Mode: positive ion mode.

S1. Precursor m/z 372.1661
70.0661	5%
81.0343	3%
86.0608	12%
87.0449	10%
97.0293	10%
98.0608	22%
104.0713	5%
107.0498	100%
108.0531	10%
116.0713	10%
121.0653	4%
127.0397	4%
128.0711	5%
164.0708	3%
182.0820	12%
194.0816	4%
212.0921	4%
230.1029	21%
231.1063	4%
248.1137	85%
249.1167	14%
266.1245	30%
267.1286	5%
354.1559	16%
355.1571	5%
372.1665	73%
Composition C17H26NO8+; not identified further. RT 0.9 min.
Peak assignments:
  m/z 70.0661 C4H8N+
  m/z 86.0608 C4H8NO+
  m/z 87.0449 C4H7O2+
  m/z 97.0293 C5H5O2+
  m/z 98.0608 C5H8NO+
  m/z 104.0713 C4H10NO2+
  m/z 107.0498 C7H7O+
  m/z 116.0713 C5H10NO2+
  m/z 128.0711 C6H10NO2+
  m/z 182.0820 C9H12NO3+
  m/z 194.0816 C10H12NO3+
  m/z 212.0921 C10H14NO4+
  m/z 230.1029 C10H16NO5+
  m/z 248.1137 C10H18NO6+
  m/z 266.1245 C10H20NO7+
  m/z 354.1559 C17H24NO7+ loss of H2O
  m/z 372.1665 C17H26NO8+ (precursor)

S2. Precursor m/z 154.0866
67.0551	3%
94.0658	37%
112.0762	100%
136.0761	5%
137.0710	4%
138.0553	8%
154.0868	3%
Composition C8H12NO2+; not identified further. RT 0.9 min.
Peak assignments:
  m/z 94.0658 C6H8N+ loss of C2H4O2
  m/z 112.0762 C6H10NO+ loss of C2H2O
  m/z 136.0761 C8H10NO+ loss of H2O
  m/z 138.0553 C7H8NO2+ loss of CH4
  m/z 154.0868 C8H12NO2+ (precursor)

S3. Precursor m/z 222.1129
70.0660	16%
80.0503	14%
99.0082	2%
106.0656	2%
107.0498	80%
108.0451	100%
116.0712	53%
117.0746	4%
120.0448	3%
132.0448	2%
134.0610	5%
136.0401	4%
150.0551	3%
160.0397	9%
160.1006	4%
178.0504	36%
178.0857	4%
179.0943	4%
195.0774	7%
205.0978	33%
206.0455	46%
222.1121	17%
C12H16NO3+; most likely C12H15NO3 as [M+H]+. No structure assigned. Class: Carboxylic acids and derivatives. RT 1.0 min.
Peak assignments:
  m/z 70.0660 C4H8N+
  m/z 80.0503 C5H6N+
  m/z 107.0498 C7H7O+
  m/z 108.0451 C6H6NO+
  m/z 116.0712 C5H10NO2+
  m/z 134.0610 C8H8NO+ loss of C4H8O2
  m/z 136.0401 C7H6NO2+ loss of C5H10O
  m/z 160.0397 C9H6NO2+ loss of C3H10O
  m/z 178.0504 C9H8NO3+ loss of C3H8
  m/z 222.1121 C12H16NO3+ (precursor)

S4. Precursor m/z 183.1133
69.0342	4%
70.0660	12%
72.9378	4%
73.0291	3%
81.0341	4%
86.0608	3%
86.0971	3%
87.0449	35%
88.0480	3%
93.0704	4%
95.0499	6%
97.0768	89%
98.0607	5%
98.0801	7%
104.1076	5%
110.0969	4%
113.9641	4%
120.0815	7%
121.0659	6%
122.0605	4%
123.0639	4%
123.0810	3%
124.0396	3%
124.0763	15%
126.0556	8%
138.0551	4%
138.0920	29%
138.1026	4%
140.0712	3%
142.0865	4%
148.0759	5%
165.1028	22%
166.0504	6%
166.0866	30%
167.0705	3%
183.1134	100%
Tentative composition C9H15N2O2+. RT 1.0 min.
Peak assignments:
  m/z 69.0342 C4H5O+
  m/z 70.0660 C4H8N+
  m/z 81.0341 C5H5O+
  m/z 87.0449 C4H7O2+ loss of C5H8N2
  m/z 95.0499 C6H7O+ loss of C3H8N2O
  m/z 97.0768 C5H9N2+ loss of C4H6O2
  m/z 98.0607 C5H8NO+ loss of C4H7NO
  m/z 110.0969 C7H12N+ loss of C2H3NO2
  m/z 120.0815 C8H10N+ loss of CH5NO2
  m/z 121.0659 C8H9O+ loss of CH6N2O
  m/z 124.0763 C7H10NO+ loss of C2H5NO
  m/z 126.0556 C6H8NO2+ loss of C3H7N
  m/z 138.0551 C7H8NO2+ loss of C2H7N
  m/z 138.0920 C8H12NO+ loss of CH3NO
  m/z 142.0865 C7H12NO2+ loss of C2H3N
  m/z 148.0759 C9H10NO+ loss of H2O + NH3
  m/z 165.1028 C9H13N2O+ loss of H2O
  m/z 166.0866 C9H12NO2+ loss of NH3
  m/z 183.1134 C9H15N2O2+ (precursor)

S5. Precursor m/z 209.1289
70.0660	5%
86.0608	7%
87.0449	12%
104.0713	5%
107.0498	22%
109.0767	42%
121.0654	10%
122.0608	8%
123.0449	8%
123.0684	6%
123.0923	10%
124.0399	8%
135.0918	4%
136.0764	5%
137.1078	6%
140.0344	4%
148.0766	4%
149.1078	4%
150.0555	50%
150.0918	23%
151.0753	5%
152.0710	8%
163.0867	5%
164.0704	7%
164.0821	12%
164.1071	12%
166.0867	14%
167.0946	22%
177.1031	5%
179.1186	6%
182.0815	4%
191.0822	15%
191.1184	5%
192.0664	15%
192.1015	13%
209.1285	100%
Composition C11H17N2O2+; not identified further. RT 0.9 min.
Peak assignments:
  m/z 70.0660 C4H8N+
  m/z 86.0608 C4H8NO+
  m/z 87.0449 C4H7O2+
  m/z 104.0713 C4H10NO2+
  m/z 107.0498 C7H7O+
  m/z 109.0767 C6H9N2+
  m/z 121.0654 C8H9O+ loss of C3H8N2O
  m/z 122.0608 C7H8NO+ loss of C4H9NO
  m/z 123.0449 C7H7O2+ loss of C4H10N2
  m/z 123.0684 C7H9NO+•
  m/z 123.0923 C7H11N2+ loss of C4H6O2
  m/z 124.0399 C6H6NO2+ loss of C5H11N
  m/z 135.0918 C8H11N2+ loss of C3H6O2
  m/z 136.0764 C8H10NO+ loss of C3H7NO
  m/z 137.1078 C8H13N2+ loss of C3H4O2
  m/z 148.0766 C9H10NO+ loss of C2H7NO
  m/z 149.1078 C9H13N2+ loss of C2H4O2
  m/z 150.0555 C8H8NO2+ loss of C3H9N
  m/z 150.0918 C9H12NO+ loss of C2H5NO
  m/z 151.0753 C9H11O2+ loss of C2H6N2
  m/z 152.0710 C8H10NO2+ loss of C3H7N
  m/z 163.0867 C9H11N2O+ loss of C2H6O
  m/z 164.1071 C10H14NO+ loss of CH3NO
  m/z 166.0867 C9H12NO2+ loss of C2H5N
  m/z 167.0946 C9H13NO2+•
  m/z 177.1031 C10H13N2O+ loss of CH4O
  m/z 179.1186 C10H15N2O+ loss of CH2O
  m/z 191.1184 C11H15N2O+ loss of H2O
  m/z 209.1285 C11H17N2O2+ (precursor)

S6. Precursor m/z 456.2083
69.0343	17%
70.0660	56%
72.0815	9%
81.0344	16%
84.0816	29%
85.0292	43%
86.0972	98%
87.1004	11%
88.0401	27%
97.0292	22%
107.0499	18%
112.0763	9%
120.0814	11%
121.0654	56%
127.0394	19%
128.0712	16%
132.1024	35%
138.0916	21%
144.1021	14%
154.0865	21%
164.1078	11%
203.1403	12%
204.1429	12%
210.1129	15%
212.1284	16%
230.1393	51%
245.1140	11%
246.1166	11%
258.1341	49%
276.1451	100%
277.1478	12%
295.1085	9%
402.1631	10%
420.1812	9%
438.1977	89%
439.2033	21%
C18H34NO12+; most likely C18H33NO12 as [M+H]+. No structure assigned. RT 0.9 min.
Peak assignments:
  m/z 69.0343 C4H5O+
  m/z 70.0660 C4H8N+
  m/z 72.0815 C4H10N+
  m/z 81.0344 C5H5O+
  m/z 84.0816 C5H10N+
  m/z 85.0292 C4H5O2+
  m/z 86.0972 C5H12N+
  m/z 88.0401 C3H6NO2+
  m/z 97.0292 C5H5O2+
  m/z 107.0499 C7H7O+
  m/z 112.0763 C6H10NO+
  m/z 120.0814 C8H10N+
  m/z 121.0654 C8H9O+
  m/z 127.0394 C6H7O3+
  m/z 128.0712 C6H10NO2+
  m/z 132.1024 C6H14NO2+
  m/z 138.0916 C8H12NO+
  m/z 144.1021 C7H14NO2+
  m/z 154.0865 C8H12NO2+
  m/z 164.1078 C10H14NO+
  m/z 210.1129 C11H16NO3+
  m/z 212.1284 C11H18NO3+
  m/z 230.1393 C11H20NO4+
  m/z 258.1341 C12H20NO5+
  m/z 276.1451 C12H22NO6+
  m/z 402.1631 C14H28NO12+ loss of C4H6

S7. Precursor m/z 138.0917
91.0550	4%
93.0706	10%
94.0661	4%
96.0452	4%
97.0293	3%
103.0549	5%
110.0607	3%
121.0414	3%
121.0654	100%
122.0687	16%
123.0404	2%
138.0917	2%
Composition C8H12NO+; not identified further. Class: Benzene and substituted derivatives. May be an in-source fragment of S6. RT 0.9 min.
Peak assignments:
  m/z 93.0706 C7H9+ loss of CH3NO
  m/z 96.0452 C5H6NO+ loss of C3H6
  m/z 103.0549 C8H7+ loss of H2O + NH3
  m/z 121.0654 C8H9O+ loss of NH3
  m/z 138.0917 C8H12NO+ (precursor)

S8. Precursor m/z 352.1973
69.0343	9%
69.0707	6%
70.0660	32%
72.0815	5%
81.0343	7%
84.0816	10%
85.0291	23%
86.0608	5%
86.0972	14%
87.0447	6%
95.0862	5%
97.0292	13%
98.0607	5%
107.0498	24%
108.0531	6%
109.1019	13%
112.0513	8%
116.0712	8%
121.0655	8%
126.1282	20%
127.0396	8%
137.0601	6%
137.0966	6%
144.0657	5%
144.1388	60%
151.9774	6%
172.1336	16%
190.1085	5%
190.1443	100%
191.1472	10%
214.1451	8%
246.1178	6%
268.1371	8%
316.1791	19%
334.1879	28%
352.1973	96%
C15H30NO8+; most likely C15H29NO8 as [M+H]+. No structure assigned. RT 0.9 min.
Peak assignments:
  m/z 69.0343 C4H5O+
  m/z 69.0707 C5H9+
  m/z 70.0660 C4H8N+
  m/z 72.0815 C4H10N+
  m/z 81.0343 C5H5O+
  m/z 84.0816 C5H10N+
  m/z 85.0291 C4H5O2+
  m/z 86.0608 C4H8NO+
  m/z 86.0972 C5H12N+
  m/z 87.0447 C4H7O2+
  m/z 95.0862 C7H11+
  m/z 97.0292 C5H5O2+
  m/z 98.0607 C5H8NO+
  m/z 107.0498 C7H7O+
  m/z 109.1019 C8H13+
  m/z 116.0712 C5H10NO2+
  m/z 121.0655 C8H9O+
  m/z 126.1282 C8H16N+
  m/z 127.0396 C6H7O3+
  m/z 137.0601 C8H9O2+
  m/z 137.0966 C9H13O+
  m/z 144.0657 C6H10NO3+
  m/z 144.1388 C8H18NO+
  m/z 172.1336 C9H18NO2+
  m/z 190.1085 C8H16NO4+
  m/z 190.1443 C9H20NO3+
  m/z 214.1451 C11H20NO3+
  m/z 334.1879 C15H28NO7+ loss of H2O
  m/z 352.1973 C15H30NO8+ (precursor)

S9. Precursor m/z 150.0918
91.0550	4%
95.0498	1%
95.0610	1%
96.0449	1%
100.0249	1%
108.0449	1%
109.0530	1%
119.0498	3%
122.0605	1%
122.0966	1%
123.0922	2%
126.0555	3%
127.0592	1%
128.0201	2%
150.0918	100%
Composition C9H12NO+; not identified further. RT 1.0 min.
Peak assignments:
  m/z 91.0550 C7H7+ loss of C2H5NO
  m/z 95.0498 C6H7O+ loss of C3H5N
  m/z 96.0449 C5H6NO+ loss of C4H6
  m/z 108.0449 C6H6NO+ loss of C3H6
  m/z 109.0530 C6H7NO+•
  m/z 119.0498 C8H7O+ loss of CH5N
  m/z 122.0605 C7H8NO+ loss of C2H4
  m/z 122.0966 C8H12N+ loss of CO
  m/z 150.0918 C9H12NO+ (precursor)

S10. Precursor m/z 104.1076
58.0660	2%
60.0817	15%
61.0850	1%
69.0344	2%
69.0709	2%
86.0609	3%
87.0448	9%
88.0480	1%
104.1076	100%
Choline, C[N+](C)(C)CCO; C5H14NO, [M]+. No standard was run. Class: Organonitrogen compounds. RT 0.9 min.
Peak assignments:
  m/z 58.0660 C3H8N+ dimethyliminium
  m/z 60.0817 C3H10N+ protonated trimethylamine
  m/z 69.0709 C5H9+ loss of H2O + NH3
  m/z 104.1076 C5H14NO+ (precursor)
Candidates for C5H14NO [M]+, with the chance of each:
  Choline, C[N+](C)(C)CCO (0.95)
  not listed (0.05)

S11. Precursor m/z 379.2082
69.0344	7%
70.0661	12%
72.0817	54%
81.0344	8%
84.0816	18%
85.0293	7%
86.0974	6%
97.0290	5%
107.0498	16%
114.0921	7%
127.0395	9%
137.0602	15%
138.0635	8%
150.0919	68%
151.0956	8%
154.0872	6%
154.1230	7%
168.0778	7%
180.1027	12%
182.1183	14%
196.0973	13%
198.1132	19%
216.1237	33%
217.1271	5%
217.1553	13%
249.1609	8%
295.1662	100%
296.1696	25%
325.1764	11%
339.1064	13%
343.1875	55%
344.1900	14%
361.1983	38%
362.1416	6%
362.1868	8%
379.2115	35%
C16H31N2O8+; most likely C16H30N2O8 as [M+H]+. No structure assigned. Class: Carboxylic acids and derivatives. RT 1.0 min.
Peak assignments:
  m/z 69.0344 C4H5O+
  m/z 70.0661 C4H8N+
  m/z 72.0817 C4H10N+
  m/z 81.0344 C5H5O+
  m/z 84.0816 C5H10N+
  m/z 85.0293 C4H5O2+
  m/z 86.0974 C5H12N+
  m/z 97.0290 C5H5O2+
  m/z 107.0498 C7H7O+
  m/z 114.0921 C6H12NO+
  m/z 127.0395 C6H7O3+
  m/z 137.0602 C8H9O2+
  m/z 150.0919 C9H12NO+
  m/z 154.0872 C8H12NO2+
  m/z 154.1230 C9H16NO+
  m/z 180.1027 C10H14NO2+
  m/z 182.1183 C10H16NO2+
  m/z 196.0973 C10H14NO3+
  m/z 198.1132 C10H16NO3+
  m/z 216.1237 C10H18NO4+
  m/z 217.1553 C10H21N2O3+
  m/z 249.1609 C14H21N2O2+
  m/z 295.1662 C15H23N2O4+ loss of CH8O4
  m/z 343.1875 C16H27N2O6+ loss of 2 H2O
  m/z 361.1983 C16H29N2O7+ loss of H2O
  m/z 379.2115 C16H31N2O8+ (precursor)
Candidates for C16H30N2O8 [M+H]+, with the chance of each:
  CC(C)C(NC(=O)C(NCC(=O)C(O)C(O)C(O)CO)C(C)C)C(=O)O (in silico) (0.12)
  CC(C)C(NC(=O)C(NCC1(O)OC(CO)C(O)C1O)C(C)C)C(=O)O (in silico) (0.04)
  not listed (0.84)

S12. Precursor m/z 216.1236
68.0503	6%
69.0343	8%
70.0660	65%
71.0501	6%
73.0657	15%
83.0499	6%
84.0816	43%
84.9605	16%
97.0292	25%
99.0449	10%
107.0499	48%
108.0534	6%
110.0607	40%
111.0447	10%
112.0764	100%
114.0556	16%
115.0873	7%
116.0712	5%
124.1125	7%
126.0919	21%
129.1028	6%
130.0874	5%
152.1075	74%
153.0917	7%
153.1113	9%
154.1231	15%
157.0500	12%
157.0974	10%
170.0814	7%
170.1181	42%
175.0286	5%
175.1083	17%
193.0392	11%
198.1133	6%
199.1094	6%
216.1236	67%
C10H18NO4+; most likely C10H17NO4 as [M+H]+. No structure assigned. RT 0.9 min.
Peak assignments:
  m/z 68.0503 C4H6N+
  m/z 69.0343 C4H5O+
  m/z 70.0660 C4H8N+
  m/z 71.0501 C4H7O+
  m/z 73.0657 C4H9O+
  m/z 83.0499 C5H7O+
  m/z 84.0816 C5H10N+
  m/z 97.0292 C5H5O2+
  m/z 99.0449 C5H7O2+
  m/z 107.0499 C7H7O+
  m/z 110.0607 C6H8NO+
  m/z 111.0447 C6H7O2+
  m/z 112.0764 C6H10NO+
  m/z 114.0556 C5H8NO2+
  m/z 116.0712 C5H10NO2+
  m/z 124.1125 C8H14N+ loss of C2H4O4
  m/z 126.0919 C7H12NO+ loss of C3H6O3
  m/z 130.0874 C6H12NO2+ loss of C4H6O2
  m/z 152.1075 C9H14NO+ loss of CH2O2 + H2O
  m/z 153.0917 C9H13O2+ loss of CH5NO2
  m/z 154.1231 C9H16NO+ loss of CH2O3
  m/z 157.0500 C7H9O4+ loss of C3H9N
  m/z 170.0814 C8H12NO3+ loss of C2H6O
  m/z 170.1181 C9H16NO2+ loss of CH2O2
  m/z 198.1133 C10H16NO3+ loss of H2O
  m/z 216.1236 C10H18NO4+ (precursor)

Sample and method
Species: Cyrtopodium glutiniferum
Mass spectrometer: Q Exactive Plus
Preparation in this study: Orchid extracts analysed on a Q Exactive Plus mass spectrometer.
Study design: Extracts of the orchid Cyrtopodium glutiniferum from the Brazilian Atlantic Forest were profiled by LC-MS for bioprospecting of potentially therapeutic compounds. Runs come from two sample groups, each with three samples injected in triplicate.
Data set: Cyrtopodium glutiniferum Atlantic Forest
